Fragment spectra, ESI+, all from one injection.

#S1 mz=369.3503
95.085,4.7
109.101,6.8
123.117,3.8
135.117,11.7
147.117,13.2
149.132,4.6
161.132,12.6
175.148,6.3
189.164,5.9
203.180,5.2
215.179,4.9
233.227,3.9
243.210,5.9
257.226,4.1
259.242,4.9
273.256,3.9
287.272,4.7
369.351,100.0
The ion is C27H45+. Class: Steroids and steroid derivatives. (p = 1.00). Observed at 0.0 min.
Annotated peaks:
369.351 C27H45+ (precursor)
287.272 C21H35+
273.256 C20H33+
259.242 C19H31+
257.226 C19H29+
243.210 C18H27+
233.227 C17H29+
215.179 C16H23+
203.180 C15H23+
189.164 C14H21+
175.148 C13H19+
161.132 C12H17+
149.132 C11H17+
147.117 C11H15+
135.117 C10H15+
123.117 C9H15+
109.101 C8H13+
95.085 C7H11+

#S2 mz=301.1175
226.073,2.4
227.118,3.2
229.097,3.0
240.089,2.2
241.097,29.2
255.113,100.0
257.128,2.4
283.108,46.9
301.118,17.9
C16H17N2O4+; most likely C16H16N2O4 as [M+H]+. No structure assigned. (p = 0.86). Observed at 2.8 min.
Chance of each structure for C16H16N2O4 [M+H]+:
C=CC1=C(C)C(=CC2=C(C)C(=CCC(=O)O)C(=O)N2)NC1=O (in silico), p=5%
C=CC1=C(C)C(=O)NC1=CC1=C(C)C(=CCC(=O)O)C(=O)N1 (in silico), p=5%
none of these, p=90%
Annotated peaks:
301.118 C16H17N2O4+ (precursor)
283.108 C16H15N2O3+
255.113 C15H15N2O2+
241.097 C14H13N2O2+

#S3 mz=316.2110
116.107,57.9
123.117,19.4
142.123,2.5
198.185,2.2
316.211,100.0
C16H30NO5+; most likely C16H29NO5 as [M+H]+. No structure assigned. (p = 0.99). Observed at 3.8 min.
Chance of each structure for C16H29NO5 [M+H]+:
CCCON1C(C)(C)CC(OC(=O)CCC(=O)O)CC1(C)C, p=7%
COCCN1C(C)(C)CC(OC(=O)CCC(=O)O)CC1(C)C (in silico), p=6%
none of these, p=87%
Annotated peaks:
316.211 C16H30NO5+ (precursor)
142.123 C8H16NO+
123.117 C9H15+
116.107 C6H14NO+

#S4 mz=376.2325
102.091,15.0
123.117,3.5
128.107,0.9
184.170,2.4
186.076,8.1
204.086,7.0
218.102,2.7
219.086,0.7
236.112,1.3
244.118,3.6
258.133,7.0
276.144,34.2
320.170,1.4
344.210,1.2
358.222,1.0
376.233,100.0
C18H34NO7+ fits the precursor and fragments; [M+H]+ of C18H33NO7. Structure not assigned. Observed at 4.1 min.
Annotated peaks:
376.233 C18H34NO7+ (precursor)
320.170 C14H26NO7+
276.144 C12H22NO6+
258.133 C12H20NO5+
244.118 C11H18NO5+
218.102 C9H16NO5+
204.086 C8H14NO5+
186.076 C8H12NO4+
184.170 C11H22NO+
123.117 C9H15+
102.091 C5H12NO+

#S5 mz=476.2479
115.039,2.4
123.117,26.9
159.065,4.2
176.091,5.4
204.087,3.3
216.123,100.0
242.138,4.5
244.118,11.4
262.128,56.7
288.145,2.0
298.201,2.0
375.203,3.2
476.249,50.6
Formula only (level 4): ion C22H38NO10+; adduct uncertain. Observed at 5.9 min.
Annotated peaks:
476.249 C22H38NO10+ (precursor)
262.128 C11H20NO6+
244.118 C11H18NO5+
242.138 C12H20NO4+
216.123 C10H18NO4+
176.091 C7H14NO4+
159.065 C7H11O4+
123.117 C9H15+

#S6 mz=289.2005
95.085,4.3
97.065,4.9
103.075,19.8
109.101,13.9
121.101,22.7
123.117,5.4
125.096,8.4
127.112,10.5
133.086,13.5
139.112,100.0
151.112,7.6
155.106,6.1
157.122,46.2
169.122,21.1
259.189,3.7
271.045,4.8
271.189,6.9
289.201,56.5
The ion is C15H29O5+. (p = 0.98). Observed at 6.2 min.
Annotated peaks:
289.201 C15H29O5+ (precursor)
271.189 C15H27O4+
169.122 C10H17O2+
157.122 C9H17O2+
155.106 C9H15O2+
151.112 C10H15O+
139.112 C9H15O+
133.086 C6H13O3+
127.112 C8H15O+
125.096 C8H13O+
123.117 C9H15+
121.101 C9H13+
109.101 C8H13+
103.075 C5H11O2+
97.065 C6H9O+
95.085 C7H11+

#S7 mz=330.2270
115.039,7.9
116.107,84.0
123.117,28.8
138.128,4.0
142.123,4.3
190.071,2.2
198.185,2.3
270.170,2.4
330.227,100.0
C17H32NO5+; most likely C17H31NO5 as [M+H]+. No structure assigned. (p = 0.95). Observed at 7.1 min.
Chance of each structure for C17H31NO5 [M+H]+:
COCCN1C(C)(C)CC(OC(=O)CCCC(=O)O)CC1(C)C (in silico), p=9%
COCCN1C(C)(C)CC(OC(=O)CCC(=O)OC)CC1(C)C (in silico), p=6%
none of these, p=85%
Annotated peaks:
330.227 C17H32NO5+ (precursor)
142.123 C8H16NO+
138.128 C9H16N+
123.117 C9H15+
116.107 C6H14NO+
115.039 C5H7O3+

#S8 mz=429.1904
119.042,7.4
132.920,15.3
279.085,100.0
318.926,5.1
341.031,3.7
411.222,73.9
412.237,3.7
No confident match or formula. Observed at 7.1 min.

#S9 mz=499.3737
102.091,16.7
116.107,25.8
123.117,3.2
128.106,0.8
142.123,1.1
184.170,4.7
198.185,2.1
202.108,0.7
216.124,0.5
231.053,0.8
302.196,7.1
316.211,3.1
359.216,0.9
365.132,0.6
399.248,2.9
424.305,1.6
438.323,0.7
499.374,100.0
C27H51N2O6+; most likely C27H50N2O6 as [M+H]+. No structure assigned. (p = 0.95). Observed at 8.1 min.
Annotated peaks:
499.374 C27H51N2O6+ (precursor)
424.305 C24H42NO5+
399.248 C20H35N2O6+
316.211 C16H30NO5+
302.196 C15H28NO5+
198.185 C12H24NO+
184.170 C11H22NO+
142.123 C8H16NO+
123.117 C9H15+
116.107 C6H14NO+
102.091 C5H12NO+

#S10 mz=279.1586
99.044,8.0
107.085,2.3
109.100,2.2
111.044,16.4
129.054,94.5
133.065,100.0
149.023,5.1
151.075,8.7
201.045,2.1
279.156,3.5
C16H23O4+; most likely C16H22O4 as [M+H]+. No structure assigned. (p = 0.94). Observed at 8.2 min.
Chance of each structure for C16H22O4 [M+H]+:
Dibutyl phthalate, CCCCOC(=O)c1ccccc1C(=O)OCCCC, p=23%
Diisobutyl phthalate, CC(C)COC(=O)c1ccccc1C(=O)OCC(C)C, p=6%
none of these, p=71%
Annotated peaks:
279.156 C16H23O4+ (precursor)
151.075 C9H11O2+
149.023 C8H5O3+
133.065 C9H9O+
129.054 C6H9O3+
111.044 C6H7O2+
99.044 C5H7O2+

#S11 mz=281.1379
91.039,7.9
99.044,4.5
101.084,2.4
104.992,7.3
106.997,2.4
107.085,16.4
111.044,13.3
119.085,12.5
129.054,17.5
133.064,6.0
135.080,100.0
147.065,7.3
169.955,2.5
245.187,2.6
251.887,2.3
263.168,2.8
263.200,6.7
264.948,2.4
The ion is C15H21O5+. (p = 0.99). Observed at 8.3 min.
Chance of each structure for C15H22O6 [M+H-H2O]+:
Cc1ccc(C2OC(CO)C(O)C(C(O)CO)O2)cc1C, p=10%
Cc1ccc(C2OCC(O)C(C(O)C(O)CO)O2)cc1C, p=5%
none of these, p=85%
Annotated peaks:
147.065 C6H11O4+
135.080 C9H11O+
133.064 C9H9O+
129.054 C6H9O3+
119.085 C9H11+
111.044 C6H7O2+
107.085 C8H11+
99.044 C5H7O2+
91.039 C3H7O3+

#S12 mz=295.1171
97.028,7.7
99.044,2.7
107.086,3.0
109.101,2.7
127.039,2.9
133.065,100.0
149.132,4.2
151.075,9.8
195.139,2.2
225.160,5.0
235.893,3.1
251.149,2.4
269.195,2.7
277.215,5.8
The ion is C15H19O6+. (p = 1.00). Observed at 8.4 min.
Annotated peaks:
151.075 C9H11O2+
149.132 C11H17+
133.065 C9H9O+
97.028 C5H5O2+

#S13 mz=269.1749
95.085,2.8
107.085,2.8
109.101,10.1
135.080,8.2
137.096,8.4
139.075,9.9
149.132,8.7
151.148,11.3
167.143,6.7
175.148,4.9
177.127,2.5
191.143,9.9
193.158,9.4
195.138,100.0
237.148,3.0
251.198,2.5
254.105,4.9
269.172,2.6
C15H25O4+; most likely C15H24O4 as [M+H]+. No structure assigned. (p = 0.91). Observed at 8.6 min.
Annotated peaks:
269.172 C15H25O4+ (precursor)
195.138 C12H19O2+
193.158 C13H21O+
191.143 C13H19O+
175.148 C13H19+
167.143 C11H19O+
151.148 C11H19+
149.132 C11H17+
139.075 C8H11O2+
137.096 C9H13O+
135.080 C9H11O+
109.101 C8H13+

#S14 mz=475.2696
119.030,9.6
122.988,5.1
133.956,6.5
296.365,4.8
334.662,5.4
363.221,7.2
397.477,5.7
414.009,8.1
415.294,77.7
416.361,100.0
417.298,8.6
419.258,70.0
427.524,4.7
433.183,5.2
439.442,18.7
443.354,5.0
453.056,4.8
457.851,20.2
No confident match or formula. Observed at 9.0 min.

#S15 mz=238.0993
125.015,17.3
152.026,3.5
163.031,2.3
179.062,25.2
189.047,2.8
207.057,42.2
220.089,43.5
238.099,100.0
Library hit: Ketamine; C13H16ClNO; [M+H]+; CNC1(c2ccccc2Cl)CCCCC1=O. No standard was run, so an isomer is possible. Observed at 9.2 min.
Annotated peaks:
238.099 C13H17ClNO+ (precursor)
220.089 C13H15ClN+
207.057 C12H12ClO+
189.047 C12H10Cl+
179.062 C11H12Cl+
163.031 C10H8Cl+
152.026 C8H7ClN+
125.015 C7H6Cl+ chlorobenzyl

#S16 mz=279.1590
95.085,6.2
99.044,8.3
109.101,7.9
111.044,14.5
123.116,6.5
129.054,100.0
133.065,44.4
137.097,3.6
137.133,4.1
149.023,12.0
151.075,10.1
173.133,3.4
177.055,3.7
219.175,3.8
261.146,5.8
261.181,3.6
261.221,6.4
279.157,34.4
C16H23O4+; most likely C16H22O4 as [M+H]+. No structure assigned. (p = 0.93). Observed at 9.5 min.
Chance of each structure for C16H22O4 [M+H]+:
Dibutyl phthalate, CCCCOC(=O)c1ccccc1C(=O)OCCCC, p=23%
Diisobutyl phthalate, CC(C)COC(=O)c1ccccc1C(=O)OCC(C)C, p=6%
none of these, p=71%
Annotated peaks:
279.157 C16H23O4+ (precursor)
151.075 C9H11O2+
149.023 C8H5O3+
137.133 C10H17+
133.065 C9H9O+
129.054 C6H9O3+
123.116 C9H15+
111.044 C6H7O2+
109.101 C8H13+
99.044 C5H7O2+
95.085 C7H11+

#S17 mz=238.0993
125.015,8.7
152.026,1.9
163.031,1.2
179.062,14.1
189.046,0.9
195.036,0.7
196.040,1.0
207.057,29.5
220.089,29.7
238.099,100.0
Level 2: Ketamine | C13H16ClNO | [M+H]+ | CNC1(c2ccccc2Cl)CCCCC1=O Regioisomers cannot be ruled out by MS2. Observed at 10.2 min.
Annotated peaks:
238.099 C13H17ClNO+ (precursor)
220.089 C13H15ClN+
207.057 C12H12ClO+
189.046 C12H10Cl+
179.062 C11H12Cl+
163.031 C10H8Cl+
152.026 C8H7ClN+
125.015 C7H6Cl+ chlorobenzyl

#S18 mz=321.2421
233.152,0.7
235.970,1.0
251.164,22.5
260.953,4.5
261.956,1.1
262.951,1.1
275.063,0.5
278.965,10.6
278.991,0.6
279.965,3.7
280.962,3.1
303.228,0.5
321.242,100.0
The ion is C20H33O3+. (p = 0.92). Observed at 10.9 min.
Chance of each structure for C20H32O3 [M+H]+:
4-[2,4-bis(2-methylbutan-2-yl)phenoxy]butanoic acid, CCC(C)(C)c1ccc(OCCCC(=O)O)c(C(C)(C)CC)c1, p=10%
2,2-dimethylpropyl 3,5-ditert-butyl-4-hydroxybenzoate, CC(C)(C)COC(=O)c1cc(C(C)(C)C)c(O)c(C(C)(C)C)c1, p=4%
none of these, p=86%
Annotated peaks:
321.242 C20H33O3+ (precursor)
251.164 C15H23O3+

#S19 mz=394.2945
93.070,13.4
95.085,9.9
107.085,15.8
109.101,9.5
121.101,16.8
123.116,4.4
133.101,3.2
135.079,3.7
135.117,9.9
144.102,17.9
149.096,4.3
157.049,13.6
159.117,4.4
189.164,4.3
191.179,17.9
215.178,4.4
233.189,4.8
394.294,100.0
The ion is C23H40NO4+. Class: Fatty Acyls. (p = 1.00). Observed at 11.0 min.
Annotated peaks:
394.294 C23H40NO4+ (precursor)
233.189 C16H25O+
215.178 C16H23+
191.179 C14H23+
189.164 C14H21+
159.117 C12H15+
157.049 C7H9O4+
149.096 C10H13O+
144.102 C7H14NO2+
135.117 C10H15+
133.101 C10H13+
123.116 C9H15+
121.101 C9H13+
109.101 C8H13+
107.085 C8H11+
95.085 C7H11+
93.070 C7H9+

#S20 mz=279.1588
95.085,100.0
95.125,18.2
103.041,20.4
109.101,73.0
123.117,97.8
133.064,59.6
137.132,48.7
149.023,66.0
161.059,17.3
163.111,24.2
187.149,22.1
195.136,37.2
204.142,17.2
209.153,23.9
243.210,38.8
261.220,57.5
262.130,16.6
The ion is C16H23O4+. (p = 0.92). Observed at 11.6 min.
Annotated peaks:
209.153 C13H21O2+
187.149 C14H19+
163.111 C11H15O+
161.059 C10H9O2+
149.023 C8H5O3+
137.132 C10H17+
133.064 C9H9O+
123.117 C9H15+
109.101 C8H13+
95.085 C7H11+

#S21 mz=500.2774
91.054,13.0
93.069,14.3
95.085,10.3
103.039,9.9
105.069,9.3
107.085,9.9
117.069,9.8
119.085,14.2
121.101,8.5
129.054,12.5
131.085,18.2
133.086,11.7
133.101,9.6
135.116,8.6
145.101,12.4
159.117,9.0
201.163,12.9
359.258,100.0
lysophosphatidylethanolamine; LPE 20:5; C25H42NO7P; [M+H]+. Double-bond position and branching are not determined. Observed at 13.4 min.
Annotated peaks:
359.258 C23H35O3+
201.163 C15H21+
159.117 C12H15+
145.101 C11H13+
135.116 C10H15+
133.101 C10H13+
131.085 C10H11+
129.054 C6H9O3+
121.101 C9H13+
119.085 C9H11+
117.069 C9H9+
107.085 C8H11+
105.069 C8H9+
103.039 C4H7O3+
95.085 C7H11+
93.069 C7H9+
91.054 C7H7+

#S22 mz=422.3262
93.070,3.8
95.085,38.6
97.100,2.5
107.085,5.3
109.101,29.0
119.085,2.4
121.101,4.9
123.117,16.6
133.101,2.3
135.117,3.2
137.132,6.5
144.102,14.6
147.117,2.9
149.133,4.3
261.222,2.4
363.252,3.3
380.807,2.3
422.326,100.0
The ion is C25H44NO4+. Class: Fatty Acyls. (p = 0.99). Observed at 14.3 min.
Annotated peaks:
422.326 C25H44NO4+ (precursor)
363.252 C22H35O4+
261.222 C18H29O+
149.133 C11H17+
147.117 C11H15+
144.102 C7H14NO2+
137.132 C10H17+
135.117 C10H15+
133.101 C10H13+
123.117 C9H15+
121.101 C9H13+
119.085 C9H11+
109.101 C8H13+
107.085 C8H11+
97.100 C7H13+
95.085 C7H11+
93.070 C7H9+

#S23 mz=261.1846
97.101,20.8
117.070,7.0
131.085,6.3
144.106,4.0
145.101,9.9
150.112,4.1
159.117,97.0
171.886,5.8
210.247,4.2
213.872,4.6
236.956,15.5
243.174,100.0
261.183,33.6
The ion is C17H25O2+. (p = 0.99). Observed at 15.1 min.
Annotated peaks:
261.183 C17H25O2+ (precursor)
243.174 C17H23O+
159.117 C12H15+
145.101 C11H13+
131.085 C10H11+
117.070 C9H9+
97.101 C7H13+

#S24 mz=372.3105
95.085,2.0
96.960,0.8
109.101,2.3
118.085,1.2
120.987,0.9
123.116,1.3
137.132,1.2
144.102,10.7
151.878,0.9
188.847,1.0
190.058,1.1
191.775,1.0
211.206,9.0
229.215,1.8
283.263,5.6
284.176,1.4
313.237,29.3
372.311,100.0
The ion is C21H42NO4+. Class: Fatty Acyls. (p = 1.00). Observed at 15.2 min.
Annotated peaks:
372.311 C21H42NO4+ (precursor)
313.237 C18H33O4+
283.263 C18H35O2+
229.215 C14H29O2+
211.206 C14H27O+
144.102 C7H14NO2+
123.116 C9H15+
109.101 C8H13+
95.085 C7H11+

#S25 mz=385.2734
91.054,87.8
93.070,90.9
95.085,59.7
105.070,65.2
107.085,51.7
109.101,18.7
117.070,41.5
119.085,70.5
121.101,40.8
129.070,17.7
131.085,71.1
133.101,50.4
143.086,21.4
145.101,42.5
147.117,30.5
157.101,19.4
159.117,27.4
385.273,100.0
The ion is C25H37O3+. (p = 1.00). Observed at 15.8 min.
Annotated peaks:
385.273 C25H37O3+ (precursor)
159.117 C12H15+
157.101 C12H13+
147.117 C11H15+
145.101 C11H13+
143.086 C11H11+
133.101 C10H13+
131.085 C10H11+
129.070 C10H9+
121.101 C9H13+
119.085 C9H11+
117.070 C9H9+
109.101 C8H13+
107.085 C8H11+
105.070 C8H9+
95.085 C7H11+
93.070 C7H9+
91.054 C7H7+

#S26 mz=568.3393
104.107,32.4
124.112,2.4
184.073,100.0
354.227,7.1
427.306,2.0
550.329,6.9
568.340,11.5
lysophosphatidylcholine; LPC 22:6; C30H50NO7P; [M+H]+. Double-bond position and branching are not determined. Observed at 16.0 min.
Annotated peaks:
568.340 C30H51NO7P+ (precursor)
550.329 C30H49NO6P+
184.073 C5H15NO4P+
104.107 C5H14NO+

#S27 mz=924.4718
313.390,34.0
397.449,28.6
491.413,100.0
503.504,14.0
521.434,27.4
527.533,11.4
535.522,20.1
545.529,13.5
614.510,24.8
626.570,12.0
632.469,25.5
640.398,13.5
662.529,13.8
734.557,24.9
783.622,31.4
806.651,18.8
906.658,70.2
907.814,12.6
Unassigned. Observed at 18.5 min.

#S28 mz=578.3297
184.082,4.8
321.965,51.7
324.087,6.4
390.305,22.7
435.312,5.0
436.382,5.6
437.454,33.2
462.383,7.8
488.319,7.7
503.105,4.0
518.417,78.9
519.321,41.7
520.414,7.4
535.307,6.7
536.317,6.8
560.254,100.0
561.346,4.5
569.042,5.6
No confident match or formula. Observed at 19.1 min.

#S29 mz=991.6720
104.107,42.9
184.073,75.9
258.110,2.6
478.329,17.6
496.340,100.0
The ion is C48H101N2O14P2+. Class: Glycerophospholipids. (p = 0.99). Observed at 19.2 min.
Annotated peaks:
184.073 C5H15NO4P+
104.107 C5H14NO+

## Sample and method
Species: Papio anubis
Instrument: LTQ Orbitrap Velos (Thermo Scientific)
Preparation in this study: Lipid extraction from fetal left ventricle tissue; nanoACQUITY UPLC HSS T3 reverse-phase column, positive ESI, LTQ Orbitrap Velos, m/z 200-2000.
Sample: material: fetal cardiac tissue
Study: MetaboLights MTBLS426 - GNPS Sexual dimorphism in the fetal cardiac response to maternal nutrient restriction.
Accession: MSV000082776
